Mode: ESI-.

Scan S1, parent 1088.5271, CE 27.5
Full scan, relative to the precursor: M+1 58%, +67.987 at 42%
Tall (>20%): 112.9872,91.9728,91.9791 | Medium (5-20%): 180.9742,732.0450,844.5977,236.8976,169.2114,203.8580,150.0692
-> Not annotated. Observed at 608 s.

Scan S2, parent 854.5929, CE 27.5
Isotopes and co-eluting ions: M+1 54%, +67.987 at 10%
Tall (>20%): 331.2646 [C22H35O2-],255.2335 [C16H31O2-] | Medium (5-20%): 305.2488 [C20H33O2-],281.2491 [C18H33O2-] | Short (<5%): 480.3121 [C23H47NO7P-],794.5717 [C45H81NO8P- (loss of C2H4O2)],168.0440,224.0704,279.2336,287.2750
-> Head-group and chain ions give phosphatidylcholine: PC 16:0_22:4, C46H84NO8P, [M+HCOO]-. Observed at 611 s.

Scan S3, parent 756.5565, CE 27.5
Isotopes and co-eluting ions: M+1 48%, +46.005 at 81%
Tall (>20%): 279.2330 [C18H31O2-],269.2486 [C17H33O2-] | Medium (5-20%): 91.9746 | Short (<5%): 224.0699,494.3254,168.0441
-> Likely formula C42H80NO8P ([M-H]-, ion C42H79NO8P-). Class: Glycerophospholipids. Observed at 611 s.

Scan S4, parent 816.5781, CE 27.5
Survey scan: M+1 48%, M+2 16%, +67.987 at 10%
Tall (>20%): 279.2332 [C18H31O2-],269.2489 [C17H33O2-] | Medium (5-20%): 756.5549 [C42H79NO8P- (loss of C2H4O2)] | Short (<5%): 494.3260,168.0442
-> Head-group and chain ions give phosphatidylcholine: PC 17:0_18:2, C43H82NO8P, [M+HCOO]-. Observed at 614 s.

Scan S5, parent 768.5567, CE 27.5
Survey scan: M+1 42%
Tall (>20%): 305.2493 [C20H33O2-],277.2176 [C18H29O2-],255.2339 [C16H31O2-],283.2650 [C18H35O2-] | Medium (5-20%): 279.2331 [C18H31O2-],91.9759,133.0267,301.1790 [C12H30O6P-],168.0443 [C4H11NO4P-],673.3914
-> Likely formula C43H80NO8P ([M-H]-, ion C43H79NO8P-). Class: Glycerophospholipids. Observed at 614 s.
Possible structures for C43H80NO8P [M-H]- (probability): PE-NMe2(16:0/20:3(5Z,8Z,11Z)), CCCCCCCCC=CCC=CCC=CCCCC(=O)OC(COC(=O)CCCCCCCCCCCCCCC)COP(=O)(O)OCCN(C)C: 0.28; PE-NMe2(20:3(8Z,11Z,14Z)/16:0), CCCCCC=CCC=CCC=CCCCCCCC(=O)OCC(COP(=O)(O)OCCN(C)C)OC(=O)CCCCCCCCCCCCCCC: 0.12; PE-NMe2(18:3(6Z,9Z,12Z)/18:0), CCCCCC=CCC=CCC=CCCCCC(=O)OCC(COP(=O)(O)OCCN(C)C)OC(=O)CCCCCCCCCCCCCCCCC: 0.04; not listed: 0.56

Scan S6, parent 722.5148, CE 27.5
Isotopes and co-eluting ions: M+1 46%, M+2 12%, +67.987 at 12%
Tall (>20%): 303.2330 [C20H31O2-] | Medium (5-20%): 436.2837 [C21H43NO6P-],259.2427 [C19H31-],418.2732 [C21H41NO5P-] | Short (<5%): 140.0133,91.9724,91.9787
-> Likely formula C41H74NO7P ([M-H]-, ion C41H73NO7P-). Class: Glycerophospholipids. Observed at 614 s.

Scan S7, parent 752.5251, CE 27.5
Tall (>20%): 303.2334 [C20H31O2-],269.2490 [C17H33O2-] | Medium (5-20%): 259.2433 [C19H31-],91.9775,303.1990 [C19H27O3-],91.9714 | Short (<5%): 466.3356,159.8041,328.6593,153.8472
-> Likely formula C42H76NO8P ([M-H]-, ion C42H75NO8P-). Class: Glycerophospholipids. Observed at 614 s.

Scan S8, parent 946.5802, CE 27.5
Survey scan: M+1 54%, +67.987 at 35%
Tall (>20%): 112.9872 [C4HO4-] | Short (<5%): 91.9736,283.2661
-> Composition C50H86NNaO12P-; not identified further. This ion alone may not settle the call. Observed at 618 s.

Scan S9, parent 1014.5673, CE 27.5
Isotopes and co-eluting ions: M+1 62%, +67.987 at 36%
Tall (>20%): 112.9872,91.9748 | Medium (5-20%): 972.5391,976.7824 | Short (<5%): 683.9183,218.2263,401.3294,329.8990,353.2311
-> No annotation. Observed at 624 s.

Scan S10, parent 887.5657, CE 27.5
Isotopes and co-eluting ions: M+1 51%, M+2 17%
Tall (>20%): 305.2488 [C20H33O2-],283.2645 [C18H35O2-],887.5671 [C47H84O13P- (precursor)],241.0124 [C6H10O8P-],419.2573 [C21H40O6P-],581.3101 [C27H50O11P-],152.9971 [C3H6O5P-] | Medium (5-20%): 223.0020 [C6H8O7P-],297.0385 [C9H14O9P-],78.9592 [O3P-]
-> Lipid: PI 18:0_20:3 (C47H85O13P, [M-H]-). Observed at 624 s.

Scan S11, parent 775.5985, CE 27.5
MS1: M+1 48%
Tall (>20%): 715.5771 [C40H80N2O6P- (loss of C2H4O2)],168.0441 [C4H11NO4P-] | Medium (5-20%): 78.9594 [O3P-] | Short (<5%): 91.9783
-> SM 36:1;O2, C41H83N2O6P, [M+HCOO]-; sphingomyelin by its class-specific fragments. Observed at 624 s.

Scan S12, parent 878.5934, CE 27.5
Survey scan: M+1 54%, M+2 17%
Tall (>20%): 327.2333,283.2650 [C18H35O2-],283.2415 | Medium (5-20%): 508.3438,229.1971 [C17H25-],224.0694 [C7H15NO5P-],818.5676 [C47H81NO8P- (loss of C2H4O2)],168.0442 [C4H11NO4P-] | Short (<5%): 91.9730,91.9789
-> [M+HCOO]- of PC 18:0_22:6, C48H84NO8P (rule-based lipid annotation). Chain lengths come from the fragments; sn-positions and double-bond positions are open. Observed at 628 s.

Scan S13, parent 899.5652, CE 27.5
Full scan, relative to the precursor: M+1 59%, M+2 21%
Tall (>20%): 297.2803 [C19H37O2-],899.5704 [C48H84O13P- (precursor)],303.2332 [C20H31O2-],241.0117 [C6H10O8P-],91.9749,595.3251 [C28H52O11P-],112.9870,433.2725 [C22H42O6P-],152.9972 [C3H6O5P-] | Medium (5-20%): 223.0015 [C6H8O7P-]
-> Lipid: PI 19:0_20:4 (C48H85O13P, [M-H]-). Observed at 638 s.

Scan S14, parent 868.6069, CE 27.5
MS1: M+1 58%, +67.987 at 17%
Tall (>20%): 303.2332 [C20H31O2-],283.2643 [C18H35O2-] | Medium (5-20%): 91.9773,259.2446 [C19H31-],508.3409 [C25H51NO7P-],279.2343 [C18H31O2-] | Short (<5%): 794.5707,283.2926,224.0715,764.6666
-> phosphatidylcholine; PC 18:0_20:4; C46H84NO8P; [M+CH3COO]-. Observed at 646 s.

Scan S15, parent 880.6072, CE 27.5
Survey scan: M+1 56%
Tall (>20%): 303.2333 [C20H31O2-],309.2800 [C20H37O2-] | Medium (5-20%): 329.2479 [C22H33O2-],283.2648 [C18H35O2-],259.2434 [C19H31-],534.3557 [C27H53NO7P-],820.5837 [C47H83NO8P- (loss of C2H4O2)] | Short (<5%): 91.9750,168.0445 [C4H11NO4P-],357.2799 [C24H37O2-]
-> Head-group and chain ions give phosphatidylcholine: PC 20:1_20:4, C48H86NO8P, [M+HCOO]-. Observed at 649 s.

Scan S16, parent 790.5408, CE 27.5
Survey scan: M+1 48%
Tall (>20%): 283.2648 [C18H35O2-],327.2332,283.2416 | Medium (5-20%): 140.0132 [C2H7NO4P-],91.9730,480.3093 [C23H47NO7P-],196.0388 [C5H11NO5P-],229.1964 [C17H25-] | Short (<5%): 59.0138,249.1864
-> Lipid: PE 18:0_22:6 (C45H78NO8P, [M-H]-). Observed at 649 s.

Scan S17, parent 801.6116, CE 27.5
Tall (>20%): 279.2331 [C18H31O2-],280.2365,741.5914 [C42H82N2O6P- (loss of C2H4O2)],283.2648 [C18H35O2-],168.0442 [C4H11NO4P-],284.2681 | Medium (5-20%): 91.9753 | Short (<5%): 611.0707,78.9596,393.3321
-> Likely formula C43H85N2O6P ([M+HCOO]-, ion C44H86N2O8P-). Class: Sphingolipids. Observed at 649 s.

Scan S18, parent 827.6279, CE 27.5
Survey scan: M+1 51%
Tall (>20%): 91.9751,767.6102 [C44H84N2O6P- (loss of C2H4O2)],168.0447 [C4H11NO4P-] | Medium (5-20%): 78.9594 [O3P-],509.0362,663.5824,303.2321,508.9659,162.9231,665.1460
-> Level 3: SM 40:3;O2 | C45H87N2O6P | [M+HCOO]-. Observed at 649 s.

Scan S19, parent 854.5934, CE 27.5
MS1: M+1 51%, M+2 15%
Tall (>20%): 303.2332 [C20H31O2-],283.2644 [C18H35O2-] | Medium (5-20%): 259.2435 [C19H31-],508.3419 [C25H51NO7P-],794.5703 [C45H81NO8P- (loss of C2H4O2)] | Short (<5%): 168.0440 [C4H11NO4P-],224.0700,205.1967,91.9721
-> PC 18:0_20:4, C46H84NO8P, [M+HCOO]-; phosphatidylcholine by its class-specific fragments. Observed at 652 s.

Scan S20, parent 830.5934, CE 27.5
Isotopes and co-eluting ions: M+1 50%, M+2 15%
Tall (>20%): 281.2489 [C18H33O2-],307.2645 [C20H35O2-],279.2335 [C18H31O2-],255.2333 [C16H31O2-] | Medium (5-20%): 770.5729 [C43H81NO8P- (loss of C2H4O2)],283.2646 [C18H35O2-],91.9735,168.0442 [C4H11NO4P-] | Short (<5%): 506.3273,224.0695
-> PC 18:1_18:1, C44H84NO8P, [M+HCOO]-; phosphatidylcholine by its class-specific fragments. Observed at 652 s.

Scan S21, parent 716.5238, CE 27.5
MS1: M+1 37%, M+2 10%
Tall (>20%): 281.2488 [C18H33O2-],255.2334 [C16H31O2-] | Short (<5%): 91.9788,91.9729,452.2823,140.0129,315.1880,513.6848,354.1665,196.0391
-> phosphatidylethanolamine; PE 16:0_18:1; C39H76NO8P; [M-H]-. Observed at 665 s.

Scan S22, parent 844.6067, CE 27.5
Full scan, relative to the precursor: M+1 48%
Tall (>20%): 279.2331 [C18H31O2-],283.2646 [C18H35O2-] | Medium (5-20%): 91.9754,59.0137 [C2H3O2-],770.5725 [C43H81NO8P- (loss of C3H6O2)] | Short (<5%): 508.3390,168.0442
-> [M+CH3COO]- of PC 18:0_18:2, C44H84NO8P (rule-based lipid annotation). Observed at 668 s.

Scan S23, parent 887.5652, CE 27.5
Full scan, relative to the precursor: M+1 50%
Tall (>20%): 91.9752,305.2483 [C20H33O2-],283.2648 [C18H35O2-],887.5674 [C47H84O13P- (precursor)],241.0119 [C6H10O8P-],419.2570 [C21H40O6P-] | Medium (5-20%): 581.3071,152.9969 [C3H6O5P-],617.9606,328.3485
-> Head-group and chain ions give phosphatidylinositol: PI 18:0_20:3, C47H85O13P, [M-H]-. Observed at 668 s.

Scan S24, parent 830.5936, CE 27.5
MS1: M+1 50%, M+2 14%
Tall (>20%): 279.2330 [C18H31O2-],283.2643 [C18H35O2-] | Medium (5-20%): 770.5715 [C43H81NO8P- (loss of C2H4O2)] | Short (<5%): 508.3427,168.0443,91.9737
-> [M+HCOO]- of PC 18:0_18:2, C44H84NO8P (rule-based lipid annotation). Observed at 675 s.

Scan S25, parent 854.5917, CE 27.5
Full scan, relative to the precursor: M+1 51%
Tall (>20%): 303.2330 [C20H31O2-],283.2643 [C18H35O2-] | Medium (5-20%): 259.2430 [C19H31-],508.3423 [C25H51NO7P-],168.0442 [C4H11NO4P-] | Short (<5%): 794.5724 [C45H81NO8P- (loss of C2H4O2)],224.0700 [C7H15NO5P-],91.9724,91.9791
-> PC 18:0_20:4, C46H84NO8P, [M+HCOO]-; phosphatidylcholine by its class-specific fragments. Observed at 675 s.

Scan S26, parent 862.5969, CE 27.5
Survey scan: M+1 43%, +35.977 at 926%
Tall (>20%): 327.2336,91.9748,283.2431 [C21H31-],492.3481 | Medium (5-20%): 855.1696,274.3097,492.5417,168.1349
-> [M+HCOO]- of PC O-40:7, C48H84NO7P. Observed at 680 s.

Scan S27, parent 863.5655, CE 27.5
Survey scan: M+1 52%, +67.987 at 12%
Tall (>20%): 281.2490 [C18H33O2-],283.2649 [C18H35O2-],863.5681 [C45H84O13P- (precursor)],241.0123 [C6H10O8P-],419.2586,91.9749,581.3102 [C27H50O11P-],152.9969 [C3H6O5P-] | Medium (5-20%): 223.0017 [C6H8O7P-],170.0378
-> Lipid: PI 18:0_18:1 (C45H85O13P, [M-H]-). Observed at 686 s.

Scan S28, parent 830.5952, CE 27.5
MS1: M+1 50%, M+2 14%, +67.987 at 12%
Tall (>20%): 279.2332 [C18H31O2-],283.2645 [C18H35O2-] | Medium (5-20%): 770.5710 [C43H81NO8P- (loss of C2H4O2)] | Short (<5%): 508.3426 [C25H51NO7P-],168.0441
-> [M+HCOO]- of PC 18:0_18:2, C44H84NO8P (rule-based lipid annotation). Chain lengths come from the fragments; sn-positions and double-bond positions are open. Observed at 696 s.

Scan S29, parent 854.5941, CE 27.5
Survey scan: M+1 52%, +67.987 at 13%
Tall (>20%): 303.2332 [C20H31O2-],283.2646 [C18H35O2-] | Medium (5-20%): 508.3401 [C25H51NO7P-],91.9776,168.0444 [C4H11NO4P-],259.2426 [C19H31-] | Short (<5%): 794.5994,224.0709,479.9265,422.3755
-> [M+HCOO]- of PC 38:4, C46H84NO8P. Observed at 697 s.

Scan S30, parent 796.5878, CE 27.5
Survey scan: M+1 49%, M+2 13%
Tall (>20%): 305.2489 [C20H33O2-],283.2646 [C18H35O2-] | Short (<5%): 168.0440 [C4H11NO4P-],508.3430,91.9726,224.0702,796.5848 [C45H83NO8P- (precursor)]
-> Likely formula C45H84NO8P ([M-H]-, ion C45H83NO8P-). Class: Glycerophospholipids. Observed at 710 s.
Possible structures for C45H84NO8P [M-H]- (probability): CCCCCCCCC=CCC=CCC=CCCCC(=O)OC(COC(=O)CCCCCCCCCCCCCCCCC)COP(=O)(O)OCCN(C)C: 0.22; CCCCCCCCC=CCC=CCC=CCCCC(=O)OCC(COP(=O)(O)OCCN(C)C)OC(=O)CCCCCCCCCCCCCCCCC: 0.06; not listed: 0.72

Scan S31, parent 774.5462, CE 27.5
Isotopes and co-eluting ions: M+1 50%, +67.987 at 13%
Tall (>20%): 327.2332,283.2433 [C21H31-],464.3150 [C23H47NO6P-] | Medium (5-20%): 446.3042 [C23H45NO5P-],229.1961 [C17H25-],196.0394 [C5H11NO5P-],140.0128 [C2H7NO4P-],59.0137 [C2H3O2-],91.9731,78.9594 [O3P-]
-> Composition C45H77NO7P-; not identified further. Class: Glycerophospholipids. Observed at 710 s.

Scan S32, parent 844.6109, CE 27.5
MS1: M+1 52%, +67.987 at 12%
Tall (>20%): 279.2332 [C18H31O2-],297.2802 [C19H37O2-] | Medium (5-20%): 281.2495 [C18H33O2-],91.9776,295.2642 [C19H35O2-],279.2024,91.9713 | Short (<5%): 784.5856,222.1875,778.6073
-> Lipid: PC 18:2_19:0 (C45H86NO8P, [M+HCOO]-). Chain lengths come from the fragments; sn-positions and double-bond positions are open. Observed at 713 s.

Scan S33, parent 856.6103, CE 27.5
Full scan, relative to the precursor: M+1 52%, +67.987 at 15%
Tall (>20%): 305.2489 [C20H33O2-],283.2646 [C18H35O2-] | Medium (5-20%): 796.5862 [C45H83NO8P- (loss of C2H4O2)] | Short (<5%): 508.3416 [C25H51NO7P-],168.0441
-> Fragments are those of a phosphatidylcholine. Mass fits PC 18:0_20:3, C46H86NO8P, as [M+HCOO]-. Observed at 719 s.

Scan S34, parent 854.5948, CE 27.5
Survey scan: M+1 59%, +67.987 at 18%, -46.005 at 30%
Tall (>20%): 303.2329 [C20H31O2-],283.2636 [C18H35O2-],91.9765 | Medium (5-20%): 439.0865,259.2440 [C19H31-],85.0930,73.8817
-> Composition C47H85NO10P-; not identified further. Class: Glycerophospholipids. Observed at 720 s.

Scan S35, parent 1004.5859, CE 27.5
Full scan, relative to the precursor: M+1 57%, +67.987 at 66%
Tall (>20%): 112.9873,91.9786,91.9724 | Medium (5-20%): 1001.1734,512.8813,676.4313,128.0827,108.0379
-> No confident match or formula. Observed at 723 s.

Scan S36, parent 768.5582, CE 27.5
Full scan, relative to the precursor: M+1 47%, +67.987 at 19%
Tall (>20%): 305.2488 [C20H33O2-],283.2644 [C18H35O2-],91.9742 | Medium (5-20%): 255.2346 [C16H31O2-],281.2487 [C18H33O2-],140.0130 [C2H7NO4P-],441.3989 | Short (<5%): 430.0041,283.2905,60.0567
-> Fragments are those of a phosphatidylethanolamine. Mass fits PE 18:0_20:3, C43H80NO8P, as [M-H]-. Observed at 728 s.

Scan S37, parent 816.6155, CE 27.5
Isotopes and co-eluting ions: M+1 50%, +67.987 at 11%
Tall (>20%): 281.2488 [C18H33O2-] | Medium (5-20%): 91.9780,492.3485 [C25H51NO6P-],91.9718,756.5969 [C43H83NO7P- (loss of C2H4O2)],617.3757,741.1575,111.1196
-> Likely formula C44H86NO7P ([M+HCOO]-, ion C45H87NO9P-). Class: Glycerophospholipids. Observed at 730 s.

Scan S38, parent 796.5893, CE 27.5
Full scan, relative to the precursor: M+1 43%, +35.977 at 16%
Tall (>20%): 305.2492 [C20H33O2-],283.2650 [C18H35O2-],91.9741 | Medium (5-20%): 201.9923 [C6H5NO5P-],701.6605,354.2790,449.8368,95.1272,57.0888
-> Likely formula C45H84NO8P ([M-H]-, ion C45H83NO8P-). Class: Glycerophospholipids. Observed at 733 s.
Possible structures for C45H84NO8P [M-H]- (probability): CCCCCCCCC=CCC=CCC=CCCCC(=O)OC(COC(=O)CCCCCCCCCCCCCCCCC)COP(=O)(O)OCCN(C)C: 0.22; CCCCCCCCC=CCC=CCC=CCCCC(=O)OCC(COP(=O)(O)OCCN(C)C)OC(=O)CCCCCCCCCCCCCCCCC: 0.06; not listed: 0.72

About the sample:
Organism: Mus musculus
Mass spectrometer: Thermo Q Exactive Orbitrap
Study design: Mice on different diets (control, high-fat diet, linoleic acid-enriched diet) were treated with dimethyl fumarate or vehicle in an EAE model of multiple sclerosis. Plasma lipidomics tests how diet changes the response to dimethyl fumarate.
Medium: control diet
Treatment: vehicle
Material: blood plasma
Run details: sample source: Plasma; chromatography: Reversed phase; Thermo Acclaim C30 (150 x 2.1mm,3um)
Dataset: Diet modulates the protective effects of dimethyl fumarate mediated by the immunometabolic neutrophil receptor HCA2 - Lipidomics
